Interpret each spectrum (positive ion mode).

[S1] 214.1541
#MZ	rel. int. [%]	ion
85.0409	15
113.0355	57	C4H5N2O2+
127.0869	36	C6H11N2O+ (loss of C4H9NO)
131.0806	8
155.0818	36	C7H11N2O2+ (loss of C3H9N)
172.1093	5	C7H14N3O2+ (loss of C3H6)
172.1430	6
172.9437	6
197.1292	97	C10H17N2O2+ (loss of NH3)
214.1556	100	precursor
What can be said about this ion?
Best ion formula, uncertain: C10H20N3O2+. Elutes at 0.1 min.

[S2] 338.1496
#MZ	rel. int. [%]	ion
158.0295	1
187.9962	2
219.0891	1
221.1079	2	C15H13N2+
248.0944	1
252.9234	1
265.0952	18
266.1048	15	C16H14N2O2+•
293.0920	12	C17H13N2O3+ (loss of C2H7N)
338.1495	100	precursor
Annotation?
Neutral formula C19H19N3O3 ([M+H]+); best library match Zolpidem carboxylic acid, SMILES Cc1ccc2nc(-c3ccc(C(=O)O)cc3)c(CC(=O)N(C)C)n2c1. Regioisomers cannot be ruled out by MS2. Elutes at 0.4 min.

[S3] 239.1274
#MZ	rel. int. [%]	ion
59.0534	20
77.0408	16
105.0341	75	C7H5O+
163.0755	100	C10H11O2+ (loss of C3H8O2)
197.0909	4
Identity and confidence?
C13H19O4+; most likely C13H18O4 as [M+H]+. No structure assigned. Class: Benzene and substituted derivatives. Elutes at 0.5 min.
Structure candidates for C13H18O4 [M+H]+, most likely first: 1-(2-hydroxypropoxy)propan-2-yl benzoate, CC(O)COCC(C)OC(=O)c1ccccc1 (18%); 1-(1-hydroxypropan-2-yloxy)propan-2-yl benzoate, CC(CO)OCC(C)OC(=O)c1ccccc1 (5%); 2-(2-hydroxypropoxy)propyl benzoate, CC(O)COC(C)COC(=O)c1ccccc1 (3%); 3-(3-hydroxypropoxy)propyl benzoate, O=C(OCCCOCCCO)c1ccccc1 (3%); not listed (71%)

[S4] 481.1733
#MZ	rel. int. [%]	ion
165.0326	8
181.0211	4
195.0425	29
313.1204	4
425.1145	67	C18H14FN8O4+ (loss of C4H8)
481.1733	100	precursor
What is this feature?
Level 4: C22H21FN8O4 | [M+H]+. Elutes at 0.9 min.

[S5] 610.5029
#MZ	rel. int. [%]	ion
223.1658	4
277.2165	9	C18H29O2+
279.2294	15
305.2454	10
349.2335	9
355.0688	12
389.3437	10	C26H45O2+
401.3394	5
403.3591	18	C27H47O2+
415.3481	8
435.3492	14	C27H47O4+
463.3411	7
491.2359	8
492.2774	7
539.4495	15	C36H59O3+ (loss of H9NO3)
548.3032	17
551.2523	5
557.4505	28
557.4753	7	C33H65O6+ (loss of C3H3N)
575.4656	100	C36H63O5+ (loss of H2O + NH3)
593.4751	69	C36H65O6+ (loss of NH3)
610.4973	23
What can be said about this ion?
C36H68NO6+; most likely C36H64O6 as [M+NH4]+. No structure assigned. Elutes at 1.9 min.

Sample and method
Source given for the study: Homo sapiens/Rattus norvegicus
This injection: method: QTOF positive mode
Dataset: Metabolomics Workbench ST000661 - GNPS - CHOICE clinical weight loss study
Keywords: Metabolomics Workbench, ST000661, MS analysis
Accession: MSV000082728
